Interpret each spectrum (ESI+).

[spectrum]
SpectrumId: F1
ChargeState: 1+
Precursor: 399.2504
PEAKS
	m/z: 83.085 ab: 134 id: C6H11+
	m/z: 98.984 ab: 101 id: H4O4P+
	m/z: 101.097 ab: 378 id: C6H13O+
	m/z: 143.000 ab: 91
	m/z: 199.073 ab: 666 id: C6H16O5P+
	m/z: 200.080 ab: 66
	m/z: 209.040 ab: 58
	m/z: 225.090 ab: 106 id: C8H18O5P+ (loss of C10H22O2)
	m/z: 255.045 ab: 61
	m/z: 299.162 ab: 1000 id: C12H28O6P+ (loss of C6H12O)
	m/z: 300.167 ab: 98
	m/z: 337.207 ab: 122
	m/z: 397.294 ab: 118
	m/z: 399.251 ab: 703 id: precursor
Tentative: Tri(butoxyethyl)phosphate (C18H39O7P, [M+H]+), CCCCOCCOP(=O)(OCCOCCCC)OCCOCCCC, or a close isomer. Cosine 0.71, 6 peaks. RT 5.9 min.

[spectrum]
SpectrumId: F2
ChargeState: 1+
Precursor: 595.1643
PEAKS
	m/z: 85.029 ab: 65 id: C4H5O2+
	m/z: 131.066 ab: 55
	m/z: 147.060 ab: 65
	m/z: 147.099 ab: 59
	m/z: 207.058 ab: 61
	m/z: 287.015 ab: 63
	m/z: 287.053 ab: 1000 id: C15H11O6+
	m/z: 288.056 ab: 251
	m/z: 336.943 ab: 55
	m/z: 352.714 ab: 67
	m/z: 371.127 ab: 83 id: C24H19O4+
	m/z: 449.107 ab: 183 id: C21H21O11+ (loss of C6H10O4)
	m/z: 531.868 ab: 61
	m/z: 577.554 ab: 55
The ion is C27H31O15+. Class: Flavonoids. (p = 0.99). RT 2.9 min.

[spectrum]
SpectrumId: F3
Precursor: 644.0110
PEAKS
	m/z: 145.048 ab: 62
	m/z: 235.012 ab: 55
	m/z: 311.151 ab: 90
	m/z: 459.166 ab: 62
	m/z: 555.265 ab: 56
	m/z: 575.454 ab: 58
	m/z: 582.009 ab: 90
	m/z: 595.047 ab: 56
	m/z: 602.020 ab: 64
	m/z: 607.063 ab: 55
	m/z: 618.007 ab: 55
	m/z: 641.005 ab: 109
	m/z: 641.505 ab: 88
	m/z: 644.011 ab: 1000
Unassigned. RT 4.7 min.

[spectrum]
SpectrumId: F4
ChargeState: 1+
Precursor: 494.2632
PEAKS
	m/z: 128.106 ab: 192 id: C7H14NO+
	m/z: 147.044 ab: 233 id: C9H7O2+
	m/z: 177.054 ab: 68 id: C10H9O3+
	m/z: 184.111 ab: 28 id: C13H14N+
	m/z: 204.101 ab: 207 id: C12H14NO2+
	m/z: 256.096 ab: 29 id: C15H14NO3+
	m/z: 275.172 ab: 119
	m/z: 301.121 ab: 86
	m/z: 330.218 ab: 65 id: C19H28N3O2+ (loss of C9H8O3)
	m/z: 348.228 ab: 233 id: C19H30N3O3+ (loss of C9H6O2)
	m/z: 442.117 ab: 33
	m/z: 460.124 ab: 64
	m/z: 478.132 ab: 47
	m/z: 494.265 ab: 1000 id: precursor
Likely formula C28H35N3O5 ([M+H]+, ion C28H36N3O5+). (p = 0.92). RT 2.9 min.

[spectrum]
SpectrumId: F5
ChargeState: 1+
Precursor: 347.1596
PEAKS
	m/z: 185.089 ab: 137
	m/z: 204.003 ab: 140
	m/z: 213.100 ab: 191
	m/z: 226.074 ab: 222
	m/z: 227.124 ab: 171
	m/z: 229.093 ab: 160
	m/z: 240.085 ab: 219
	m/z: 241.095 ab: 969
	m/z: 255.112 ab: 920 id: C15H15N2O2+ (loss of C3H8O3)
	m/z: 256.108 ab: 168
	m/z: 283.108 ab: 536 id: C16H15N2O3+ (loss of C2H8O2)
	m/z: 284.109 ab: 151
	m/z: 301.117 ab: 1000 id: C16H17N2O4+ (loss of C2H6O)
	m/z: 302.117 ab: 536
Likely formula C18H22N2O5 ([M+H]+, ion C18H23N2O5+). (p = 0.91). RT 3.6 min.

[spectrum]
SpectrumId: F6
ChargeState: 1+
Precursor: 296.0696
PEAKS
	m/z: 93.059 ab: 61
	m/z: 134.060 ab: 379 id: C8H8NO+ (loss of C4H6N2O3S)
	m/z: 135.070 ab: 77
	m/z: 136.075 ab: 113 id: C8H10NO+ (loss of C4H4N2O3S)
	m/z: 146.074 ab: 31
	m/z: 148.850 ab: 25
	m/z: 156.012 ab: 26 id: C6H6NO2S+ (loss of C6H8N2O2)
	m/z: 160.086 ab: 67 id: C9H10N3+ (loss of C3H4O4S)
	m/z: 162.064 ab: 34
	m/z: 188.084 ab: 88
	m/z: 194.038 ab: 73 id: C8H8N3OS+ (loss of C4H6O3)
	m/z: 198.022 ab: 245 id: C8H8NO3S+ (loss of C4H6N2O)
	m/z: 230.101 ab: 51
	m/z: 296.069 ab: 1000 id: precursor
Tentative: Acetyl-sulfamethoxazole (C12H13N3O4S, [M+H]+), CC(=O)Nc1ccc(S(=O)(=O)Nc2cc(C)on2)cc1, or a close isomer. RT 3.0 min.

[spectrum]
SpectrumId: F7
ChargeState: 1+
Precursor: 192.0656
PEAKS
	m/z: 118.030 ab: 51
	m/z: 133.048 ab: 49
	m/z: 135.040 ab: 49
	m/z: 146.060 ab: 1000 id: C9H8NO+ (loss of CH2O2)
	m/z: 150.939 ab: 59
	m/z: 164.071 ab: 37
	m/z: 164.986 ab: 59
	m/z: 167.947 ab: 47
	m/z: 167.978 ab: 41
	m/z: 168.980 ab: 41
	m/z: 169.990 ab: 53
	m/z: 174.057 ab: 105
	m/z: 181.039 ab: 39
	m/z: 192.062 ab: 105
Likely formula C10H9NO3 ([M+H]+, ion C10H10NO3+). (p = 0.96). RT 2.2 min.
Structure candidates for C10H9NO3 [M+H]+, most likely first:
  (2-oxo-2,3-dihydro-1H-indol-3-yl)acetic acid, O=C(O)CC1C(O)=Nc2ccccc21, p=0.15
  5-hydroxyindole-3-acetic acid, O=C(O)Cc1c[nH]c2ccc(O)cc12, p=0.06
  none of these, p=0.79

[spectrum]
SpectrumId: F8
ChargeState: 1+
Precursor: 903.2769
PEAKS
	m/z: 85.031 ab: 36
	m/z: 129.051 ab: 45
	m/z: 147.065 ab: 40 id: C6H11O4+
	m/z: 204.051 ab: 32
	m/z: 287.055 ab: 1000 id: C15H11O6+
	m/z: 288.056 ab: 195
	m/z: 297.946 ab: 32
	m/z: 423.384 ab: 32
	m/z: 433.112 ab: 444 id: C21H21O10+
	m/z: 434.112 ab: 72
	m/z: 435.114 ab: 67
	m/z: 595.180 ab: 68
	m/z: 700.163 ab: 33
	m/z: 741.206 ab: 37
Likely formula C39H50O24 ([M+H]+, ion C39H51O24+). (p = 0.94). RT 2.3 min.
Structure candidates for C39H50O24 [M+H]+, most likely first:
  CC1OC(Oc2c(-c3ccc(O)cc3)oc3cc(OC4OC(C)C(O)C(O)C4OC4OC(CO)C(O)C(O)C4OC4OC(CO)C(O)C(O)C4O)cc(O)c3c2=O)C(O)C(O)C1O, p=0.14
  CC1OC(OCC2OC(Oc3c(-c4ccc(O)cc4)oc4cc(OC5OC(C)C(O)C(O)C5O)cc(O)c4c3=O)C(OC3OC(CO)C(O)C(O)C3O)C(O)C2O)C(O)C(O)C1O, p=0.08
  CC1OC(Oc2cc(O)c3c(=O)c(OC4OC(CO)C(O)C(O)C4OC4OC(C)C(O)C(OC5OC(CO)C(O)C(O)C5O)C4O)c(-c4ccc(O)cc4)oc3c2)C(O)C(O)C1O (in silico), p=0.07
  none of these, p=0.71

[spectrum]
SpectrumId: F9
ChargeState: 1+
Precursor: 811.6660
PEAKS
	m/z: 125.000 ab: 54 id: C2H6O4P+
	m/z: 184.073 ab: 1000 id: C5H15NO4P+
	m/z: 185.076 ab: 78
	m/z: 264.274 ab: 53
	m/z: 366.134 ab: 31
	m/z: 808.605 ab: 34
	m/z: 811.657 ab: 147
Level 3: SM 42:3;O2 | C47H91N2O6P | [M+H]+. RT 7.0 min.

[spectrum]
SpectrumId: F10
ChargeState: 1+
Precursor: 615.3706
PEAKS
	m/z: 161.135 ab: 91
	m/z: 204.090 ab: 77
	m/z: 213.164 ab: 89 id: C16H21+
	m/z: 241.942 ab: 77
	m/z: 323.273 ab: 161 id: C24H35+
	m/z: 349.287 ab: 86
	m/z: 385.310 ab: 1000 id: C26H41O2+
	m/z: 386.312 ab: 347
	m/z: 403.320 ab: 649 id: C26H43O3+
	m/z: 404.323 ab: 195
	m/z: 421.334 ab: 124 id: C26H45O4+ (loss of C6H10O7)
	m/z: 439.343 ab: 89 id: C26H47O5+ (loss of C6H8O6)
	m/z: 579.353 ab: 156 id: C32H51O9+ (loss of 2 H2O)
	m/z: 597.352 ab: 81
Likely formula C32H54O11 ([M+H]+, ion C32H55O11+). (p = 0.91). RT 4.1 min.

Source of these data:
Species: Homo sapiens
Acquired on: impact
Extract: ethanol-water (9:1)
Method: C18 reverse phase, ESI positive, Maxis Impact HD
Material: feces
Time: day 6
Clinical group: healthy
Study: Malawi Legume Study
